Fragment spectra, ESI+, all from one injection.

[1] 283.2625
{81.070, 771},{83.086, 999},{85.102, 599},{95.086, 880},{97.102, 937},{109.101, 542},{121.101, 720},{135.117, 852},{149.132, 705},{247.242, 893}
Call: The ion is C18H35O2+. Retention time: 326 s.
Peak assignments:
  81.070: C6H9+
  83.086: C6H11+
  85.102: C6H13+
  95.086: C7H11+
  97.102: C7H13+
  109.101: C8H13+
  121.101: C9H13+
  135.117: C10H15+
  149.132: C11H17+
  247.242: C18H31+

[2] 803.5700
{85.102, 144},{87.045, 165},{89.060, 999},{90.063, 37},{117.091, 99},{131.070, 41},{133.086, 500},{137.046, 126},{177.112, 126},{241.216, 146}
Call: The ion is C40H83O15+. Likely class: Organooxygen compounds. Retention time: 324 s.
Peak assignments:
  85.102: C6H13+
  87.045: C4H7O2+
  89.060: C4H9O2+
  117.091: C6H13O2+
  131.070: C6H11O3+
  137.046: C4H9O5+
  177.112: C8H17O4+
  241.216: C15H29O2+

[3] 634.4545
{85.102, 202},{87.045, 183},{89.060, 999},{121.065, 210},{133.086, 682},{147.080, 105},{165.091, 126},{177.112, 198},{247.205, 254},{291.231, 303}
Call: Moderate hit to Nonoxynol-9, CCCCCCCCCc1ccc(OCCOCCOCCOCCOCCOCCOCCOCCOCCO)cc1; C33H60O10 as [M+NH4]+. The formula is firmer than the structure. Belongs to Benzenoids > Phenol ethers. Retention time: 322 s.
Peak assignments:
  85.102: C6H13+
  87.045: C4H7O2+
  89.060: C4H9O2+
  121.065: C8H9O+
  147.080: C10H11O+
  165.091: C10H13O2+
  177.112: C8H17O4+
  247.205: C17H27O+
  291.231: C19H31O2+

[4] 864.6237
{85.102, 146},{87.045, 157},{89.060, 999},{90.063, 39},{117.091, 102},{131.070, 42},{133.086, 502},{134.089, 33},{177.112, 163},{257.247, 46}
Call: Ion C42H90NO16+, likely [M+NH4]+ of C42H86O16; structure open. Likely class: Organooxygen compounds. Retention time: 324 s.
Peak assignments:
  85.102: C6H13+
  87.045: C4H7O2+
  89.060: C4H9O2+
  117.091: C6H13O2+
  131.070: C6H11O3+
  177.112: C8H17O4+
  257.247: C16H33O2+
Structure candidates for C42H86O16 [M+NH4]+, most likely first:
  CCCCCCCCCCCCOCCOCCOCCOCCOCCOCCOCCOCCOCCOCCOCCOCCOCCOCCOCCO 0.30
  something else 0.70

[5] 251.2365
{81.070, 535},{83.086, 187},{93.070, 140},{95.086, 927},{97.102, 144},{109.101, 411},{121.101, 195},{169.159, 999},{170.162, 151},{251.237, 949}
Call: The ion is C17H31O+. Likely class: Organooxygen compounds. Retention time: 322 s.
Peak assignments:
  81.070: C6H9+
  83.086: C6H11+
  93.070: C7H9+
  95.086: C7H11+
  97.102: C7H13+
  109.101: C8H13+
  121.101: C9H13+
  169.159: C11H21O+
  251.237: precursor

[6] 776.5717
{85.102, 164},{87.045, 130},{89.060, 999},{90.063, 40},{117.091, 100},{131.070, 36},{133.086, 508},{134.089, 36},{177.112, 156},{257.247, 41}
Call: Ion C38H82NO14+, likely [M+NH4]+ of C38H78O14; structure open. Likely class: Organooxygen compounds. Retention time: 324 s.
Peak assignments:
  85.102: C6H13+
  87.045: C4H7O2+
  89.060: C4H9O2+
  117.091: C6H13O2+
  177.112: C8H17O4+
  257.247: C16H33O2+
Structure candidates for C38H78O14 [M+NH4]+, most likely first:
  CCCCCCCCCCCCOCCOCCOCCOCCOCCOCCOCCOCCOCCOCCOCCOCCOCCO 0.30
  something else 0.70

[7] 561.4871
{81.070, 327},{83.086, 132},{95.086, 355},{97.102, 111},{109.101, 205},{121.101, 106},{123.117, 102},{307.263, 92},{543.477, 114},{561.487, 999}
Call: The ion is C36H65O4+. Likely class: Fatty Acyls. Retention time: 319 s.
Peak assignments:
  81.070: C6H9+
  83.086: C6H11+
  95.086: C7H11+
  97.102: C7H13+
  109.101: C8H13+
  121.101: C9H13+
  123.117: C9H15+
  307.263: C20H35O2+
  543.477: C36H63O3+
  561.487: precursor

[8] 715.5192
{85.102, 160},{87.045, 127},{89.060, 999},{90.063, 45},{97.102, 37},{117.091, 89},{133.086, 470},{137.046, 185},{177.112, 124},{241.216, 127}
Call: The ion is C36H75O13+. Likely class: Organooxygen compounds. Retention time: 326 s.
Peak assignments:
  85.102: C6H13+
  87.045: C4H7O2+
  89.060: C4H9O2+
  117.091: C6H13O2+
  177.112: C8H17O4+
  241.216: C15H29O2+

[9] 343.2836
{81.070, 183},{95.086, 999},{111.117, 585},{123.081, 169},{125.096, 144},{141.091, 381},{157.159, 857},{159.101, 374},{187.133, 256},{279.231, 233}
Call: Ion C20H39O4+, likely [M+H]+ of C20H38O4; structure open. Retention time: 327 s.
Peak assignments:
  81.070: C6H9+
  95.086: C7H11+
  111.117: C8H15+
  123.081: C8H11O+
  125.096: C8H13O+
  141.091: C8H13O2+
  157.159: C10H21O+
  159.101: C8H15O3+
  187.133: C10H19O3+
  279.231: C18H31O2+

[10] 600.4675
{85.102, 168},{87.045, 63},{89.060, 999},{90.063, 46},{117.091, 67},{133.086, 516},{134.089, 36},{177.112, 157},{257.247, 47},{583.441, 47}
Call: Ion C30H66NO10+, likely [M+NH4]+ of C30H62O10; structure open. Likely class: Organooxygen compounds. Retention time: 327 s.
Peak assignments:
  85.102: C6H13+
  87.045: C4H7O2+
  89.060: C4H9O2+
  117.091: C6H13O2+
  177.112: C8H17O4+
  257.247: C16H33O2+
  583.441: C30H63O10+
Structure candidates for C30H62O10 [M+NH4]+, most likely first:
  CCCCCCCCCCOCC(C)OCC(C)OCCOCCOCCOCCOCCOCCOCCO 0.51
  Polidocanol, CCCCCCCCCCCCOCCOCCOCCOCCOCCOCCOCCOCCOCCO 0.03
  something else 0.46

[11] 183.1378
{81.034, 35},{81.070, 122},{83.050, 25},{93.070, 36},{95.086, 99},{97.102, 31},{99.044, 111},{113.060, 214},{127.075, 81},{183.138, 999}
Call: The ion is C11H19O2+. Retention time: 323 s.
Peak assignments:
  81.034: C5H5O+
  81.070: C6H9+
  83.050: C5H7O+
  93.070: C7H9+
  95.086: C7H11+
  97.102: C7H13+
  99.044: C5H7O2+
  113.060: C6H9O2+
  127.075: C7H11O2+
  183.138: precursor

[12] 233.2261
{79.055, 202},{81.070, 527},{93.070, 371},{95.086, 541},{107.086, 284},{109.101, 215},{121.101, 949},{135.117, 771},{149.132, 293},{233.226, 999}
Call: The ion is C17H29+. Retention time: 323 s.
Peak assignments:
  79.055: C6H7+
  81.070: C6H9+
  93.070: C7H9+
  95.086: C7H11+
  107.086: C8H11+
  109.101: C8H13+
  121.101: C9H13+
  135.117: C10H15+
  149.132: C11H17+
  233.226: precursor

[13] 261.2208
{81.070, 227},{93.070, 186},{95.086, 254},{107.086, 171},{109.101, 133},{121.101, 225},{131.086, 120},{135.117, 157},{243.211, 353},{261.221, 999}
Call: The ion is C18H29O+. Likely class: Fatty Acyls. Retention time: 323 s.
Peak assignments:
  81.070: C6H9+
  93.070: C7H9+
  95.086: C7H11+
  107.086: C8H11+
  109.101: C8H13+
  121.101: C9H13+
  131.086: C10H11+
  135.117: C10H15+
  243.211: C18H27+
  261.221: precursor

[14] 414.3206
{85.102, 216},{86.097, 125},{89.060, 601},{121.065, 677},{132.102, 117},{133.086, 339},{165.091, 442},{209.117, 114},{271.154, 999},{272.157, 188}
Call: The ion is C23H44NO5+. Retention time: 325 s.
Peak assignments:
  85.102: C6H13+
  121.065: C8H9O+
  165.091: C10H13O2+
  209.117: C12H17O3+
  271.154: C14H23O5+

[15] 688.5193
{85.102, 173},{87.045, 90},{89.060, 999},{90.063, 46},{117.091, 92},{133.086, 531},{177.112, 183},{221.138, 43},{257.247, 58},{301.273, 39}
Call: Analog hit: Polidocanol | CCCCCCCCCCCCOCCOCCOCCOCCOCCOCCOCCOCCOCCO | [M+NH4]+ | delta +88.0524 | +C4H8O2. Formula C34H70O12, [M+NH4]+. Treat the relationship as a lead only. Retention time: 326 s.
Peak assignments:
  85.102: C6H13+
  87.045: C4H7O2+
  89.060: C4H9O2+
  117.091: C6H13O2+
  177.112: C8H17O4+
  221.138: C10H21O5+
  257.247: C16H33O2+
  301.273: C18H37O3+

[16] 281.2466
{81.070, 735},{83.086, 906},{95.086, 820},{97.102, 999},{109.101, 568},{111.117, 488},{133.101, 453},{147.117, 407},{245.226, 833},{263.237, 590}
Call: The ion is C18H33O2+. Likely class: Fatty Acyls. Retention time: 318 s.
Peak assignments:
  81.070: C6H9+
  83.086: C6H11+
  95.086: C7H11+
  97.102: C7H13+
  109.101: C8H13+
  111.117: C8H15+
  147.117: C11H15+
  245.226: C18H29+
  263.237: C18H31O+

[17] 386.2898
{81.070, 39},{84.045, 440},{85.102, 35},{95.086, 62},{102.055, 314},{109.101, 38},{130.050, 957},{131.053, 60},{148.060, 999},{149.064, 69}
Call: [M+H]+ of C21H39NO5; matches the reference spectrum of CCCCCCCCCCCCCCCC(=O)NC(CCC(=O)O)C(=O)O. Chain, branch and double-bond positions are not determined. Retention time: 324 s.
Peak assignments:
  81.070: C6H9+
  84.045: C4H6NO+
  85.102: C6H13+
  95.086: C7H11+
  102.055: C4H8NO2+
  109.101: C8H13+
  130.050: C5H8NO3+
  148.060: C5H10NO4+

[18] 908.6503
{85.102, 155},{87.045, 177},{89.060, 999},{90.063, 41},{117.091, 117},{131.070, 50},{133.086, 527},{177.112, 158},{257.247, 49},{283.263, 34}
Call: Ion C44H94NO17+, likely [M+NH4]+ of C44H90O17; structure open. Likely class: Organooxygen compounds. Retention time: 323 s.
Peak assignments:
  85.102: C6H13+
  87.045: C4H7O2+
  89.060: C4H9O2+
  117.091: C6H13O2+
  131.070: C6H11O3+
  177.112: C8H17O4+
  257.247: C16H33O2+
Structure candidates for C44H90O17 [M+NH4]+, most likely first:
  CCCCCCCCCCCCOCCOCCOCCOCCOCCOCCOCCOCCOCCOCCOCCOCCOCCOCCOCCOCCO 0.30
  something else 0.70

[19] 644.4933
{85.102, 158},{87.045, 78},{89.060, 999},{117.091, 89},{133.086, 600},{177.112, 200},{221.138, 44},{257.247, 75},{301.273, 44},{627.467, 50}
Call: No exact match. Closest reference: Polidocanol, CCCCCCCCCCCCOCCOCCOCCOCCOCCOCCOCCOCCOCCO ([M+NH4]+ 600.4681), shifted by +44.0262 (+C2H4O). Likely C32H66O11, observed as [M+NH4]+. The link is tentative. Retention time: 327 s.
Peak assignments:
  85.102: C6H13+
  87.045: C4H7O2+
  89.060: C4H9O2+
  117.091: C6H13O2+
  177.112: C8H17O4+
  221.138: C10H21O5+
  257.247: C16H33O2+
  301.273: C18H37O3+
  627.467: C32H67O11+

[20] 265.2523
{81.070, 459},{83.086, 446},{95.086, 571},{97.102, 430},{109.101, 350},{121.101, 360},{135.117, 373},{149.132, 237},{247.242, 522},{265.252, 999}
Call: The ion is C18H33O+. Retention time: 324 s.
Peak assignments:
  81.070: C6H9+
  83.086: C6H11+
  95.086: C7H11+
  97.102: C7H13+
  109.101: C8H13+
  121.101: C9H13+
  135.117: C10H15+
  149.132: C11H17+
  247.242: C18H31+
  265.252: precursor

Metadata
Organism or sample type: Homo sapiens
Acquired on: Q Exactive
Preparation in this study: Dry skin swabs extracted and analysed by LC-MS on a Q Exactive; injection and extraction blanks included.
Clinical group: post rupture
Material: skin swab, left hip (dry swab)
Time: 18 days since placement
Data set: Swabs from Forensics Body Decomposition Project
Tags: Corpse, Swab, Decomposition
